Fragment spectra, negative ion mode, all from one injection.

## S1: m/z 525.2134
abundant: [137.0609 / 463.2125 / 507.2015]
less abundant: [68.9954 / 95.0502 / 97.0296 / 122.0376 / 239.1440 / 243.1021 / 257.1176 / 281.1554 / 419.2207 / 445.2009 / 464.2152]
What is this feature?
Ion formula C29H33O9-; adduct and structure open. (p = 1.00). Collision energy 27.5.
Annotated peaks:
  95.0502 = C6H7O-
  97.0296 = C5H5O2-
  122.0376 = C7H6O2-•
  137.0609 = C8H9O2-
  239.1440 = C17H19O-
  243.1021 = C15H15O3-
  281.1554 = C19H21O2-
  463.2125 = C28H31O6- (loss of CH2O3)

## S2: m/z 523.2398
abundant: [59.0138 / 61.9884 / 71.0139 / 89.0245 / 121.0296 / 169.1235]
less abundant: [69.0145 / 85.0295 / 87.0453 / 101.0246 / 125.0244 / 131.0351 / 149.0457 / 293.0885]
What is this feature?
Ion formula C23H39O13-; adduct and structure open. (p = 1.00). Collision energy 27.5.
Annotated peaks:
  59.0138 = C2H3O2-
  71.0139 = C3H3O2-
  85.0295 = C4H5O2-
  87.0453 = C4H7O2-
  89.0245 = C3H5O3-
  101.0246 = C4H5O3-
  121.0296 = C7H5O2-
  125.0244 = C6H5O3-
  131.0351 = C5H7O4-
  149.0457 = C5H9O5-
  169.1235 = C10H17O2-
  293.0885 = C11H17O9-

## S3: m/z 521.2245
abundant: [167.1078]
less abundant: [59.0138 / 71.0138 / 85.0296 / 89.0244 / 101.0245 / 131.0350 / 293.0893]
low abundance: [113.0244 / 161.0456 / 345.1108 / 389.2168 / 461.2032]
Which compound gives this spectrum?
Ion formula C23H37O13-; adduct and structure open. (p = 0.99). Collision energy 27.5.
Annotated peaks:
  59.0138 = C2H3O2-
  71.0138 = C3H3O2-
  85.0296 = C4H5O2-
  89.0244 = C3H5O3-
  101.0245 = C4H5O3-
  113.0244 = C5H5O3-
  131.0350 = C5H7O4-
  161.0456 = C6H9O5-
  167.1078 = C10H15O2-
  293.0893 = C11H17O9-
  461.2032 = C21H33O11- (loss of C2H4O2)

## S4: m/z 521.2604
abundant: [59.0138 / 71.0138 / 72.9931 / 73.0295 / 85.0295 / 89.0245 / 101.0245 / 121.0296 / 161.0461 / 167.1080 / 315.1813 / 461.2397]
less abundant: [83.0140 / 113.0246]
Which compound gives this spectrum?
Likely formula C22H38O10 ([M+CH3COO]-, ion C24H41O12-). (p = 0.91). Collision energy 27.5.
Annotated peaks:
  59.0138 = C2H3O2-
  71.0138 = C3H3O2-
  72.9931 = C2HO3-
  73.0295 = C3H5O2-
  83.0140 = C4H3O2-
  85.0295 = C4H5O2-
  89.0245 = C3H5O3-
  101.0245 = C4H5O3-
  113.0246 = C5H5O3-
  121.0296 = C7H5O2-
  161.0461 = C6H9O5-
  167.1080 = C10H15O2-
  315.1813 = C16H27O6-
  461.2397 = C22H37O10- (loss of C2H4O2)

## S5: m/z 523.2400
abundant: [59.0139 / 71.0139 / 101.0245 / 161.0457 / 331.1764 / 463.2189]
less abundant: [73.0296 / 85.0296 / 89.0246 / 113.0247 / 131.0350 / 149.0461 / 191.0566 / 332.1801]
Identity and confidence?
Ion formula C23H39O13-; adduct and structure open. (p = 1.00). Collision energy 27.5.
Annotated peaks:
  59.0139 = C2H3O2-
  71.0139 = C3H3O2-
  73.0296 = C3H5O2-
  85.0296 = C4H5O2-
  89.0246 = C3H5O3-
  101.0245 = C4H5O3-
  113.0247 = C5H5O3-
  131.0350 = C5H7O4-
  149.0461 = C5H9O5-
  161.0457 = C6H9O5-
  191.0566 = C7H11O6-
  331.1764 = C16H27O7- (loss of C7H12O6)
  463.2189 = C21H35O11- (loss of C2H4O2)

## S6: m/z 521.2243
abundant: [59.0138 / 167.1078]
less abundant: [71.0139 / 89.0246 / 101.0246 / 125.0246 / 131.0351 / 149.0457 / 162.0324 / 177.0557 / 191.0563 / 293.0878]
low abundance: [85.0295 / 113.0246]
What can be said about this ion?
Ion formula C23H37O13-; adduct and structure open. (p = 0.99). Collision energy 27.5.
Annotated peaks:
  59.0138 = C2H3O2-
  71.0139 = C3H3O2-
  85.0295 = C4H5O2-
  89.0246 = C3H5O3-
  101.0246 = C4H5O3-
  113.0246 = C5H5O3-
  125.0246 = C6H5O3-
  131.0351 = C5H7O4-
  149.0457 = C5H9O5-
  167.1078 = C10H15O2-
  177.0557 = C10H9O3-
  191.0563 = C7H11O6-
  293.0878 = C11H17O9-

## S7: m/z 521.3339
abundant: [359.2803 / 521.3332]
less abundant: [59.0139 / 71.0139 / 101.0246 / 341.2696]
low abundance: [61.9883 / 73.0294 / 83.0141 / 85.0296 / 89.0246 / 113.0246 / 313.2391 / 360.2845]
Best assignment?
Likely formula C26H50O10 ([M-H]-, ion C26H49O10-). (p = 0.99). Collision energy 27.5.
Annotated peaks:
  59.0139 = C2H3O2-
  71.0139 = C3H3O2-
  73.0294 = C3H5O2-
  83.0141 = C4H3O2-
  85.0296 = C4H5O2-
  89.0246 = C3H5O3-
  101.0246 = C4H5O3-
  113.0246 = C5H5O3-
  313.2391 = C18H33O4-
  341.2696 = C20H37O4- (loss of C6H12O6)
  359.2803 = C20H39O5- (loss of C6H10O5)
  521.3332 = C26H49O10- precursor

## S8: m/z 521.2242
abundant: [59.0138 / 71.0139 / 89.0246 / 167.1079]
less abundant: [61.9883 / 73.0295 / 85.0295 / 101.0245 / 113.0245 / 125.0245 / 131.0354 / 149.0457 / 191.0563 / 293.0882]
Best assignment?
Ion formula C23H37O13-; adduct and structure open. (p = 0.99). Collision energy 27.5.
Annotated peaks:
  59.0138 = C2H3O2-
  71.0139 = C3H3O2-
  73.0295 = C3H5O2-
  85.0295 = C4H5O2-
  89.0246 = C3H5O3-
  101.0245 = C4H5O3-
  113.0245 = C5H5O3-
  125.0245 = C6H5O3-
  131.0354 = C5H7O4-
  149.0457 = C5H9O5-
  167.1079 = C10H15O2-
  191.0563 = C7H11O6-
  293.0882 = C11H17O9-

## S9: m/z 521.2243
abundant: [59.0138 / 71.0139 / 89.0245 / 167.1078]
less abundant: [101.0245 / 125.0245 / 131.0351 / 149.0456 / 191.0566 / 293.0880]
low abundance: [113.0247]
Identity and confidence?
Ion formula C23H37O13-; adduct and structure open. (p = 0.99). Collision energy 27.5.
Annotated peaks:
  59.0138 = C2H3O2-
  71.0139 = C3H3O2-
  89.0245 = C3H5O3-
  101.0245 = C4H5O3-
  113.0247 = C5H5O3-
  125.0245 = C6H5O3-
  131.0351 = C5H7O4-
  149.0456 = C5H9O5-
  167.1078 = C10H15O2-
  191.0566 = C7H11O6-
  293.0880 = C11H17O9-

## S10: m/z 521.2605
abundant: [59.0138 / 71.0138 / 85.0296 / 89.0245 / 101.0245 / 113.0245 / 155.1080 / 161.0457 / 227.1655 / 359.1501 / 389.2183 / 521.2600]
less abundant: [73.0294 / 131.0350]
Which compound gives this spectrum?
Likely formula C24H42O12 ([M-H]-, ion C24H41O12-). (p = 0.96). Collision energy 27.5.
Annotated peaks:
  59.0138 = C2H3O2-
  71.0138 = C3H3O2-
  73.0294 = C3H5O2-
  85.0296 = C4H5O2-
  89.0245 = C3H5O3-
  101.0245 = C4H5O3-
  113.0245 = C5H5O3-
  131.0350 = C5H7O4-
  155.1080 = C9H15O2-
  161.0457 = C6H9O5-
  227.1655 = C13H23O3-
  389.2183 = C19H33O8- (loss of C5H8O4)
  521.2600 = C24H41O12- precursor

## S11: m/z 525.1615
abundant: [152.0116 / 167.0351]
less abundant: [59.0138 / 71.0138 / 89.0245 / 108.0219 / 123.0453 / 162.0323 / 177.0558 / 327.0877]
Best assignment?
Likely formula C24H30O13 ([M-H]-, ion C24H29O13-). (p = 0.99). Collision energy 27.5.
Annotated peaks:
  59.0138 = C2H3O2-
  71.0138 = C3H3O2-
  89.0245 = C3H5O3-
  108.0219 = C6H4O2-•
  123.0453 = C7H7O2-
  152.0116 = C7H4O4-•
  162.0323 = C9H6O3-•
  167.0351 = C8H7O4-
  177.0558 = C10H9O3-
  327.0877 = C18H15O6- (loss of C6H14O7)

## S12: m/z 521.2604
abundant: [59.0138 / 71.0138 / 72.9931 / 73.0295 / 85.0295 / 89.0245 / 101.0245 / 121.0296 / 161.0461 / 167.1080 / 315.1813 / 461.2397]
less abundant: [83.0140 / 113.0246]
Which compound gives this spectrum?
Likely formula C22H38O10 ([M+CH3COO]-, ion C24H41O12-). (p = 0.91). Collision energy 27.5.
Annotated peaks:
  59.0138 = C2H3O2-
  71.0138 = C3H3O2-
  72.9931 = C2HO3-
  73.0295 = C3H5O2-
  83.0140 = C4H3O2-
  85.0295 = C4H5O2-
  89.0245 = C3H5O3-
  101.0245 = C4H5O3-
  113.0246 = C5H5O3-
  121.0296 = C7H5O2-
  161.0461 = C6H9O5-
  167.1080 = C10H15O2-
  315.1813 = C16H27O6-
  461.2397 = C22H37O10- (loss of C2H4O2)

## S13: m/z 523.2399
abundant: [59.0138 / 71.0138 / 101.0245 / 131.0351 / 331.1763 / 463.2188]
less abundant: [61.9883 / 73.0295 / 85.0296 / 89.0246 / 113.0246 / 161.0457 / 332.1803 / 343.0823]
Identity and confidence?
Ion formula C23H39O13-; adduct and structure open. (p = 1.00). Collision energy 27.5.
Annotated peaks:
  59.0138 = C2H3O2-
  71.0138 = C3H3O2-
  73.0295 = C3H5O2-
  85.0296 = C4H5O2-
  89.0246 = C3H5O3-
  101.0245 = C4H5O3-
  113.0246 = C5H5O3-
  131.0351 = C5H7O4-
  161.0457 = C6H9O5-
  331.1763 = C16H27O7- (loss of C7H12O6)
  463.2188 = C21H35O11- (loss of C2H4O2)

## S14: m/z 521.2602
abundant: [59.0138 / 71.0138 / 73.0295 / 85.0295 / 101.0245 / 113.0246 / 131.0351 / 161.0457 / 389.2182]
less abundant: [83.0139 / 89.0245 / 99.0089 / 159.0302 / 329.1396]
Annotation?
Ion formula C24H41O12-; adduct and structure open. (p = 1.00). Collision energy 27.5.
Annotated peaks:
  59.0138 = C2H3O2-
  71.0138 = C3H3O2-
  73.0295 = C3H5O2-
  83.0139 = C4H3O2-
  85.0295 = C4H5O2-
  89.0245 = C3H5O3-
  99.0089 = C4H3O3-
  101.0245 = C4H5O3-
  113.0246 = C5H5O3-
  131.0351 = C5H7O4-
  159.0302 = C6H7O5-
  161.0457 = C6H9O5-
  389.2182 = C19H33O8- (loss of C5H8O4)

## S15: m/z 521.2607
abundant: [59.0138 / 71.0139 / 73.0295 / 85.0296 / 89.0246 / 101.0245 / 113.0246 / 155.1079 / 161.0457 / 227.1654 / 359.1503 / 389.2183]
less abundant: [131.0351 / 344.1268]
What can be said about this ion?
Likely formula C24H42O12 ([M-H]-, ion C24H41O12-). (p = 0.95). Collision energy 27.5.
Annotated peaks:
  59.0138 = C2H3O2-
  71.0139 = C3H3O2-
  73.0295 = C3H5O2-
  85.0296 = C4H5O2-
  89.0246 = C3H5O3-
  101.0245 = C4H5O3-
  113.0246 = C5H5O3-
  131.0351 = C5H7O4-
  155.1079 = C9H15O2-
  161.0457 = C6H9O5-
  227.1654 = C13H23O3-
  389.2183 = C19H33O8- (loss of C5H8O4)

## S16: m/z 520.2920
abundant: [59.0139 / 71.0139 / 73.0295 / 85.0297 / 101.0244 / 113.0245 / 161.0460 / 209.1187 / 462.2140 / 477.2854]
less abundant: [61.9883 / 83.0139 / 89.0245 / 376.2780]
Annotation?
Level 4: C28H42NO8-. Collision energy 27.5.
Annotated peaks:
  59.0139 = C2H3O2-
  71.0139 = C3H3O2-
  73.0295 = C3H5O2-
  83.0139 = C4H3O2-
  85.0297 = C4H5O2-
  89.0245 = C3H5O3-
  101.0244 = C4H5O3-
  113.0245 = C5H5O3-
  161.0460 = C6H9O5-
  209.1187 = C12H17O3-
  376.2780 = C27H36O-•
  462.2140 = C24H32NO8- (loss of C4H10)
  477.2854 = C27H41O7- (loss of HNCO)

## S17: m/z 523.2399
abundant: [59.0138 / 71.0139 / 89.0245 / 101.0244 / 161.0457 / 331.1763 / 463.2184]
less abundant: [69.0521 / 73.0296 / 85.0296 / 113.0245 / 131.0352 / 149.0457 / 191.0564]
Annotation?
Ion formula C23H39O13-; adduct and structure open. (p = 1.00). Collision energy 27.5.
Annotated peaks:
  59.0138 = C2H3O2-
  71.0139 = C3H3O2-
  73.0296 = C3H5O2-
  85.0296 = C4H5O2-
  89.0245 = C3H5O3-
  101.0244 = C4H5O3-
  113.0245 = C5H5O3-
  131.0352 = C5H7O4-
  149.0457 = C5H9O5-
  161.0457 = C6H9O5-
  191.0564 = C7H11O6-
  331.1763 = C16H27O7- (loss of C7H12O6)
  463.2184 = C21H35O11- (loss of C2H4O2)

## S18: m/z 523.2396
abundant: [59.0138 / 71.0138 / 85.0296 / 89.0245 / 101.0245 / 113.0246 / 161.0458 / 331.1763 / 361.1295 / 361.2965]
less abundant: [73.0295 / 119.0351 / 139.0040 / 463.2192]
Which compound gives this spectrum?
Ion formula C23H39O13-; adduct and structure open. (p = 1.00). Collision energy 27.5.
Annotated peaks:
  59.0138 = C2H3O2-
  71.0138 = C3H3O2-
  73.0295 = C3H5O2-
  85.0296 = C4H5O2-
  89.0245 = C3H5O3-
  101.0245 = C4H5O3-
  113.0246 = C5H5O3-
  119.0351 = C4H7O4-
  161.0458 = C6H9O5-
  331.1763 = C16H27O7- (loss of C7H12O6)
  463.2192 = C21H35O11- (loss of C2H4O2)

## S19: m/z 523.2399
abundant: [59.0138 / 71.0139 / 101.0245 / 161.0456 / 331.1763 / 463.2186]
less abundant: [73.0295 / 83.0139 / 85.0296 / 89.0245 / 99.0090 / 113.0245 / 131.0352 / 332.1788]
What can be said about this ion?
Ion formula C23H39O13-; adduct and structure open. (p = 1.00). Collision energy 27.5.
Annotated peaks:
  59.0138 = C2H3O2-
  71.0139 = C3H3O2-
  73.0295 = C3H5O2-
  83.0139 = C4H3O2-
  85.0296 = C4H5O2-
  89.0245 = C3H5O3-
  99.0090 = C4H3O3-
  101.0245 = C4H5O3-
  113.0245 = C5H5O3-
  131.0352 = C5H7O4-
  161.0456 = C6H9O5-
  331.1763 = C16H27O7- (loss of C7H12O6)
  463.2186 = C21H35O11- (loss of C2H4O2)

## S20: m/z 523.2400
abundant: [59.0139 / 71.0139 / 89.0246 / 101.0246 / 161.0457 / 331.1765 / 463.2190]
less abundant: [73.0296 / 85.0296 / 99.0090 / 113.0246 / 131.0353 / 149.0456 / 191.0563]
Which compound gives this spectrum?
Ion formula C23H39O13-; adduct and structure open. (p = 1.00). Collision energy 27.5.
Annotated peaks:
  59.0139 = C2H3O2-
  71.0139 = C3H3O2-
  73.0296 = C3H5O2-
  85.0296 = C4H5O2-
  89.0246 = C3H5O3-
  99.0090 = C4H3O3-
  101.0246 = C4H5O3-
  113.0246 = C5H5O3-
  131.0353 = C5H7O4-
  149.0456 = C5H9O5-
  161.0457 = C6H9O5-
  191.0563 = C7H11O6-
  331.1765 = C16H27O7- (loss of C7H12O6)
  463.2190 = C21H35O11- (loss of C2H4O2)

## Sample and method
Source given for the study: Schisandra chinensis
Mass spectrometer: Q Exactive
Data set: Reference metabolome of Schisandra chinensis, several tissues, redundant spectra removed
